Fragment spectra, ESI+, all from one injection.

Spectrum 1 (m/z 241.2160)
strong, > 10 % at m/z 57.070 [C4H9+ (loss of C11H20O2)] 59.049 [C3H7O+ (loss of C12H22O)] 69.070 [C5H9+ (loss of C10H20O2)] 73.065 [C4H9O+ (loss of C11H20O)] 83.085 [C6H11+ (loss of C9H18O2)] 85.065 [C5H9O+ (loss of C10H20O)] 85.101 [C6H13+ (loss of C9H16O2)] 95.085 [C7H11+ (loss of C8H18O2)] 107.085 [C8H11+ (loss of C7H18O2)] 109.101 [C8H13+ (loss of C7H16O2)] 111.080 [C7H11O+ (loss of C8H18O)] 121.101 [C9H13+ (loss of C6H16O2)] 125.096 [C8H13O+ (loss of C7H16O)] 127.111 [C8H15O+ (loss of C7H14O)] 135.117 153.127 [C10H17O+ (loss of C5H12O)] 167.143 [C11H19O+ (loss of C4H10O)] 181.159 [C12H21O+ (loss of C3H8O)] 183.912 185.153 [C11H21O2+ (loss of C4H8)] 191.180 209.189 [C14H25O+ (loss of CH4O)] 223.206 [C15H27O+ (loss of H2O)] 241.218 [C15H29O2+ precursor].
weak, ≤ 10 % at m/z 55.054 [C4H7+ (loss of C11H22O2)] 81.070 [C6H9+ (loss of C9H20O2)] 93.069 [C7H9+ (loss of C8H20O2)] 97.101 [C7H13+ (loss of C8H16O2)] 101.059 [C5H9O2+ (loss of C10H20)] 111.117 [C8H15+ (loss of C7H14O2)] 113.096 [C7H13O+ (loss of C8H16O)] 125.132 [C9H17+ (loss of C6H12O2)] 129.090 [C7H13O2+ (loss of C8H16)] 137.133 [C10H17+ (loss of C5H12O2)] 139.112 [C9H15O+ (loss of C6H14O)] 149.132.
C15H29O2+; most likely C15H28O2 as [M+H]+. No structure assigned. Confidence 0.91. Eluted at 800 s.

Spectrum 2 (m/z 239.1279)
strong, > 10 % at m/z 57.070 [C4H9+ (loss of C9H10O4)] 84.959 90.977 137.060 [C8H9O2+ (loss of C5H10O2)] 165.055 [C9H9O3+ (loss of C4H10O)] 183.174 191.124 193.122 [C12H17O2+ (loss of CH2O2)] 221.117 [C13H17O3+ (loss of H2O)] 224.967.
weak, ≤ 10 % at m/z 56.965 71.085 81.070 83.085 [C6H11+ (loss of C7H8O4)] 85.101 [C6H13+ (loss of C7H6O4)] 95.085 [C7H11+ (loss of C6H8O4)] 104.963 107.085 109.100 [C8H13+ (loss of C5H6O4)] 121.103 123.117 125.060 133.101 [C10H13+ (loss of C3H6O4)] 151.111 [C10H15O+ (loss of C3H4O3)] 153.055 [C8H9O3+ (loss of C5H10O)] 163.147 165.126 175.112 181.915 193.002 194.126 200.130 207.137 210.958 222.120 225.043.
C13H19O4+; most likely C13H18O4 as [M+H]+. No structure assigned. Confidence 0.93. Eluted at 806 s.

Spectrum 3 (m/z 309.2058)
strong, > 10 % at m/z 85.028 [C4H5O2+] 87.044 [C4H7O2+] 115.039 [C5H7O3+ (loss of C13H22O)] 175.112 [C12H15O+ (loss of C6H14O3)] 193.122 [C12H17O2+ (loss of C6H12O2)] 221.117 [C13H17O3+ (loss of C5H12O)] 253.143 [C14H21O4+ (loss of C4H8)] 309.205 [C18H29O4+ precursor].
weak, ≤ 10 % at m/z 55.018 57.070 [C4H9+] 133.101 [C10H13+ (loss of C8H16O4)] 161.096 [C11H13O+ (loss of C7H16O3)] 165.054 [C9H9O3+ (loss of C9H20O)] 179.105 203.107 277.180 [C17H25O3+ (loss of CH4O)].
Ion formula C18H29O4+; adduct and structure open. Confidence 0.97. Eluted at 815 s.

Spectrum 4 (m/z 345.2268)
strong, > 10 % at m/z 55.055 [C4H7+] 83.049 [C5H7O+] 83.085 [C6H11+] 101.060 [C5H9O2+] 111.044 [C6H7O2+] 129.054 [C6H9O3+] 147.065 [C6H11O4+ (loss of C12H22O2)] 163.148 [C12H19+ (loss of C6H14O6)] 181.158 [C12H21O+ (loss of C6H12O5)] 199.169 [C12H23O2+ (loss of C6H10O4)] 309.204 313.177 327.209.
weak, ≤ 10 % at m/z 53.932 57.070 [C4H9+] 69.070 [C5H9+] 81.070 [C6H9+] 91.054 95.085 [C7H11+] 97.065 [C6H9O+] 97.101 [C7H13+] 107.085 [C8H11+] 109.101 111.080 [C7H11O+] 121.101 [C9H13+] 125.095 [C8H13O+] 135.117 143.070 [C7H11O3+] 161.079 226.216 271.311 299.150.
C18H33O6+; most likely C18H32O6 as [M+H]+. No structure assigned. Confidence 0.98. Eluted at 824 s.
Structure candidates for C18H32O6 [M+H]+, most likely first: O=C(O)CCCCCCCCCCCOC(=O)CCCCC(=O)O (in silico) (0.12); something else (0.88)

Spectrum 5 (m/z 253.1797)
strong, > 10 % at m/z 141.055 [C7H9O3+ (loss of C8H16)] 179.106 [C11H15O2+ (loss of C4H10O)] 197.117 [C11H17O3+ (loss of C4H8)] 253.181 [C15H25O3+ precursor].
weak, ≤ 10 % at m/z 57.070 [C4H9+ (loss of C11H16O3)] 97.028 [C5H5O2+ (loss of C10H20O)] 123.044 [C7H7O2+ (loss of C8H18O)] 151.111 198.120 206.930.
C15H25O3+; most likely C15H24O3 as [M+H]+. No structure assigned. Confidence 0.94. Eluted at 783 s.
Structure candidates for C15H24O3 [M+H]+, most likely first: 5,7-ditert-butyl-8-oxabicyclo[3.2.1]octane-3,6-dione, CC(C)(C)C1C(=O)C2(C(C)(C)C)CC(=O)CC1O2 (0.09); CC(C)(C)CC(=O)C=CC=CC(=O)OC(C)(C)C (in silico) (0.04); something else (0.87)

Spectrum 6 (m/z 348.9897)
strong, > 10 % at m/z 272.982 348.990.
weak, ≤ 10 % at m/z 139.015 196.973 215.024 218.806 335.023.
C9H18Cl3O4P, seen as [M+Na]+. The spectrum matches Tris(1-chloro-2-propyl)phosphate, CC(CCl)OP(=O)(OC(C)CCl)OC(C)CCl (MSI level 2). Compound class: Organic acids and derivatives > Organic phosphoric acids and derivatives. Eluted at 738 s.

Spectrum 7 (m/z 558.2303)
strong, > 10 % at m/z 211.020 219.174 [C15H23O+] 340.063 [C10H18N3O6S2+].
weak, ≤ 10 % at m/z 107.993 130.050 [C5H8NO3+] 203.143 [C14H19O+] 220.177 265.031 429.190.
C25H40N3O7S2+; most likely C25H39N3O7S2 as [M+H]+. No structure assigned. Likely class: Carboxylic acids and derivatives. Confidence 0.92. Eluted at 764 s.
Structure candidates for C25H39N3O7S2 [M+H]+, most likely first: CC(C)(C)c1cc(CSSCC(NC(=O)CCC(N)C(=O)O)C(=O)NCC(=O)O)cc(C(C)(C)C)c1O (in silico) (0.20); something else (0.80)

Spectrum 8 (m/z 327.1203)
strong, > 10 % at m/z 98.984 [C2H4KO2+] 174.992.
weak, ≤ 10 % at m/z 84.960 248.901 250.997 266.912 296.004 299.029 313.919.
Ion formula C14H24KO6+; adduct and structure open. Another ion of the same compound would help confirm this. Confidence 0.91. Eluted at 770 s.

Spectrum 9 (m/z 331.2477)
strong, > 10 % at m/z 67.054 [C5H7+] 69.070 [C5H9+] 81.069 [C6H9+] 85.101 [C6H13+] 93.070 [C7H9+] 95.086 [C7H11+] 98.984 107.085 [C8H11+] 109.101 [C8H13+] 111.044 [C6H7O2+] 113.096 [C7H13O+] 121.101 [C9H13+] 125.096 [C8H13O+] 129.054 [C6H9O3+] 135.117 [C10H15+ (loss of C8H20O5)] 139.111 [C9H15O+ (loss of C9H20O4)] 141.127 [C9H17O+ (loss of C9H18O4)] 147.117 [C11H15+ (loss of C7H20O5)] 153.127 [C10H17O+ (loss of C8H18O4)] 165.127 [C11H17O+ (loss of C7H18O4)] 185.117 [C10H17O3+ (loss of C8H18O2)] 189.112 [C9H17O4+ (loss of C9H18O)] 201.086 211.133 277.216 [C18H29O2+ (loss of 3 H2O)] 285.142 295.226 [C18H31O3+ (loss of 2 H2O)] 299.162.
weak, ≤ 10 % at m/z 97.101 [C7H13+] 99.080 [C6H11O+] 101.059 [C5H9O2+] 143.071 [C7H11O3+ (loss of C11H24O2)] 149.097 [C10H13O+ (loss of C8H22O4)] 167.106 [C10H15O2+ (loss of C8H20O3)] 183.138 [C11H19O2+ (loss of C7H16O3)] 203.128 [C10H19O4+ (loss of C8H16O)].
C18H35O5+; most likely C18H34O5 as [M+H]+. No structure assigned. Confidence 0.91. Eluted at 756 s.

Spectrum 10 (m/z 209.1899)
strong, > 10 % at m/z 84.960 95.086 [C7H11+ (loss of C7H14O)] 97.065 [C6H9O+ (loss of C8H16)] 125.096 [C8H13O+ (loss of C6H12)] 135.117 [C10H15+ (loss of C4H10O)] 153.127 [C10H17O+ (loss of C4H8)] 209.190 [C14H25O+ precursor].
weak, ≤ 10 % at m/z 57.070 [C4H9+ (loss of C10H16O)] 59.049 [C3H7O+ (loss of C11H18)] 69.070 [C5H9+ (loss of C9H16O)] 81.070 [C6H9+ (loss of C8H16O)] 83.049 [C5H7O+ (loss of C9H18)] 83.085 [C6H11+ (loss of C8H14O)] 85.065 [C5H9O+ (loss of C9H16)] 85.101 [C6H13+ (loss of C8H12O)] 93.070 [C7H9+ (loss of C7H16O)] 97.101 [C7H13+ (loss of C7H12O)] 98.986 100.958 102.970 107.085 [C8H11+ (loss of C6H14O)] 109.101 [C8H13+ (loss of C6H12O)] 111.080 [C7H11O+ (loss of C7H14)] 121.101 [C9H13+ (loss of C5H12O)] 123.116 [C9H15+ (loss of C5H10O)] 139.112 [C9H15O+ (loss of C5H10)] 144.989 149.132 [C11H17+ (loss of C3H8O)] 151.147 [C11H19+ (loss of C3H6O)] 154.132 162.996 167.142 [C11H19O+ (loss of C3H6)] 191.179 [C14H23+ (loss of H2O)].
Ion formula C14H25O+; adduct and structure open. Confidence 1.00. Eluted at 800 s.

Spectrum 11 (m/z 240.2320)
strong, > 10 % at m/z 57.070 [C4H9+ (loss of C11H21NO)] 69.070 [C5H9+ (loss of C10H21NO)] 73.065 [C4H9O+ (loss of C11H21N)] 83.085 [C6H11+ (loss of C9H19NO)] 85.065 [C5H9O+ (loss of C10H21N)] 85.101 [C6H13+ (loss of C9H17NO)] 95.085 [C7H11+ (loss of C8H19NO)] 111.080 [C7H11O+ (loss of C8H19N)] 125.096 [C8H13O+ (loss of C7H17N)] 135.117 167.143 [C11H19O+ (loss of C4H11N)] 185.153 209.190 [C14H25O+ (loss of CH5N)] 223.206 [C15H27O+ (loss of NH3)] 240.231 [C15H30NO+ precursor].
weak, ≤ 10 % at m/z 55.054 [C4H7+ (loss of C11H23NO)] 59.049 [C3H7O+ (loss of C12H23N)] 71.086 [C5H11+ (loss of C10H19NO)] 81.069 [C6H9+ (loss of C9H21NO)] 93.070 [C7H9+ (loss of C8H21NO)] 97.101 [C7H13+ (loss of C8H17NO)] 101.059 107.085 [C8H11+ (loss of C7H19NO)] 109.101 [C8H13+ (loss of C7H17NO)] 111.117 [C8H15+ (loss of C7H15NO)] 121.101 [C9H13+ (loss of C6H17NO)] 123.116 [C9H15+ (loss of C6H15NO)] 127.112 [C8H15O+ (loss of C7H15N)] 129.090 137.132 [C10H17+ (loss of C5H13NO)] 139.111 [C9H15O+ (loss of C6H15N)] 149.132 153.127 [C10H17O+ (loss of C5H13N)] 181.158 [C12H21O+ (loss of C3H9N)] 183.173 191.180 [C14H23+ (loss of CH7NO)].
Ion formula C15H30NO+; adduct and structure open. Another ion of the same compound would help confirm this. Confidence 0.94. Eluted at 809 s.

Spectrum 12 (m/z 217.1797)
strong, > 10 % at m/z 69.070 [C5H9+ (loss of C7H16O3)] 111.117 [C8H15+ (loss of C4H10O3)] 202.967 203.015.
weak, ≤ 10 % at m/z 55.054 [C4H7+ (loss of C8H18O3)] 57.070 60.081 71.085 80.947 83.085 [C6H11+ (loss of C6H14O3)] 89.059 97.101 112.120 125.096 129.127 152.946 160.917 185.007 185.091 186.970 189.001 203.128.
C12H25O3+; most likely C12H24O3 as [M+H]+. No structure assigned. Confidence 0.98. Eluted at 783 s.
Structure candidates for C12H24O3 [M+H]+, most likely first: CC(C)C(=O)OCC(C)(C)C(O)C(C)C (0.20); something else (0.80)

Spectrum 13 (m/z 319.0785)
strong, > 10 % at m/z 103.054 [C8H7+] 127.054 [C10H7+ (loss of C10H8O2S)] 128.062 [C10H8+•] 145.065 [C10H9O+ (loss of C10H6OS)] 155.060 191.016 [C10H7O2S+ (loss of C10H8)] 319.077 [C20H15O2S+ precursor].
weak, ≤ 10 % at m/z 84.959 131.049 145.091 147.026 [C9H7S+ (loss of C11H8O2)] 156.061 192.018 287.153 305.162.
C20H15O2S+; most likely C20H14O2S as [M+H]+. No structure assigned. Likely class: Naphthalenes. Confidence 0.99. Eluted at 821 s.
Structure candidates for C20H14O2S [M+H]+, most likely first: 2-naphthalen-2-ylsulfonylnaphthalene, O=S(=O)(c1ccc2ccccc2c1)c1ccc2ccccc2c1 (0.24); 2-naphthalen-1-ylsulfonylnaphthalene, O=S(=O)(c1ccc2ccccc2c1)c1cccc2ccccc12 (0.12); 1-naphthalen-1-ylsulfonylnaphthalene, O=S(=O)(c1cccc2ccccc12)c1cccc2ccccc12 (0.07); something else (0.57)

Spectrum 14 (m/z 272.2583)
strong, > 10 % at m/z 100.075 [C5H10NO+ (loss of C11H24O)] 254.247 [C16H32NO+ (loss of H2O)] 272.258 [C16H34NO2+ precursor].
weak, ≤ 10 % at m/z 86.060 [C4H8NO+ (loss of C12H26O)] 255.251.
C16H34NO2+; most likely C16H33NO2 as [M+H]+. No structure assigned. Confidence 0.81. Eluted at 737 s.
Structure candidates for C16H33NO2 [M+H]+, most likely first: CCCCCCCCCCCCN1CCOC(O)C1 (in silico) (0.11); something else (0.89)

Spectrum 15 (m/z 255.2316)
strong, > 10 % at m/z 59.049 [C3H7O+ (loss of C13H24O)] 73.065 [C4H9O+ (loss of C12H22O)] 95.086 [C7H11+ (loss of C9H20O2)] 107.085 [C8H11+ (loss of C8H20O2)] 111.080 [C7H11O+ (loss of C9H20O)] 121.101 [C9H13+ (loss of C7H18O2)] 125.096 [C8H13O+ (loss of C8H18O)] 135.117 [C10H15+ (loss of C6H16O2)] 167.143 [C11H19O+ (loss of C5H12O)] 181.158 [C12H21O+ (loss of C4H10O)] 191.179 [C14H23+ (loss of C2H8O2)] 223.205 [C15H27O+ (loss of CH4O)] 255.232 [C16H31O2+ precursor].
weak, ≤ 10 % at m/z 55.054 57.070 [C4H9+ (loss of C12H22O2)] 69.070 [C5H9+ (loss of C11H22O2)] 81.070 83.085 [C6H11+ (loss of C10H20O2)] 87.080 [C5H11O+ (loss of C11H20O)] 93.070 [C7H9+ (loss of C9H22O2)] 97.101 [C7H13+ (loss of C9H18O2)] 101.096 109.101 [C8H13+ (loss of C8H18O2)] 115.075 [C6H11O2+ (loss of C10H20)] 123.117 127.112 [C8H15O+ (loss of C8H16O)] 137.096 137.132 [C10H17+ (loss of C6H14O2)] 139.111 [C9H15O+ (loss of C7H16O)] 149.132 171.137 [C10H19O2+ (loss of C6H12)] 224.208.
Ion formula C16H31O2+; adduct and structure open. Confidence 1.00. Eluted at 800 s.

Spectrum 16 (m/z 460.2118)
strong, > 10 % at m/z 414.206 [C27H28NO3+ (loss of CH2O2)] 415.208 432.216 [C27H30NO4+ (loss of CO)] 460.211 [C28H30NO5+ precursor].
weak, ≤ 10 % at m/z 433.220 446.232.
Best formula C28H29NO5 as [M+H]+; not identified further. Eluted at 745 s.

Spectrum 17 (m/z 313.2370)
strong, > 10 % at m/z 57.070 [C4H9+] 69.070 [C5H9+] 81.070 [C6H9+] 85.101 [C6H13+] 91.054 [C7H7+] 93.070 [C7H9+] 95.085 [C7H11+] 113.096 [C7H13O+] 121.102 [C9H13+ (loss of C9H20O4)] 139.112 [C9H15O+ (loss of C9H18O3)] 141.128 [C9H17O+ (loss of C9H16O3)] 147.117 [C11H15+ (loss of C7H18O4)] 155.106 [C9H15O2+ (loss of C9H18O2)] 157.083 165.128 [C11H17O+ (loss of C7H16O3)] 167.107 [C10H15O2+ (loss of C8H18O2)] 183.138 [C11H19O2+ (loss of C7H14O2)] 203.128 [C10H19O4+ (loss of C8H14)] 277.216 [C18H29O2+ (loss of 2 H2O)] 295.227 [C18H31O3+ (loss of H2O)] 299.059.
weak, ≤ 10 % at m/z 67.054 [C5H7+] 71.085 [C5H11+] 79.054 [C6H7+] 84.959 97.065 [C6H9O+] 97.101 [C7H13+] 99.080 [C6H11O+] 105.070 [C8H9+] 107.086 [C8H11+] 109.100 [C8H13+] 131.084 135.116 [C10H15+ (loss of C8H18O4)] 149.096 [C10H13O+ (loss of C8H20O3)] 169.123 [C10H17O2+ (loss of C8H16O2)] 296.231.
Ion formula C18H33O4+; adduct and structure open. Confidence 0.99. Eluted at 757 s.
Structure candidates for C18H32O4 [M+H]+, most likely first: 10,12-dioxooctadecanoic acid, CCCCCCC(=O)CC(=O)CCCCCCCCC(=O)O (0.10); something else (0.90)

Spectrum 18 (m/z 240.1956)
strong, > 10 % at m/z 67.055 [C5H7+ (loss of C9H19NO2)] 79.054 [C6H7+ (loss of C8H19NO2)] 81.070 [C6H9+ (loss of C8H17NO2)] 83.085 [C6H11+ (loss of C8H15NO2)] 93.070 [C7H9+ (loss of C7H17NO2)] 95.085 [C7H11+ (loss of C7H15NO2)] 97.101 [C7H13+ (loss of C7H13NO2)] 107.085 [C8H11+ (loss of C6H15NO2)] 109.101 [C8H13+ (loss of C6H13NO2)] 121.101 [C9H13+ (loss of C5H13NO2)] 135.117 [C10H15+ (loss of C4H11NO2)] 177.164 [C13H21+ (loss of CH5NO2)] 187.148 [C14H19+ (loss of 2 H2O + NH3)] 205.158 [C14H21O+ (loss of H2O + NH3)] 223.169 [C14H23O2+ (loss of NH3)] 226.043 240.194 [C14H26NO2+ precursor].
weak, ≤ 10 % at m/z 69.070 [C5H9+ (loss of C9H17NO2)] 84.960 90.948 90.976 104.963 105.071 [C8H9+ (loss of C6H17NO2)] 123.081 [C8H11O+ (loss of C6H15NO)] 123.117 [C9H15+ (loss of C5H11NO2)] 145.101 [C11H13+ (loss of C3H13NO2)] 149.097 149.132 [C11H17+ (loss of C3H9NO2)] 181.051 181.917 199.926 208.948 209.113 226.951 227.023 228.999.
Ion formula C14H26NO2+; adduct and structure open. Confidence 0.99. Eluted at 726 s.

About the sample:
Organism: Mus musculus
Acquired on: Q Exactive HF
Material: pancreatic islets
Data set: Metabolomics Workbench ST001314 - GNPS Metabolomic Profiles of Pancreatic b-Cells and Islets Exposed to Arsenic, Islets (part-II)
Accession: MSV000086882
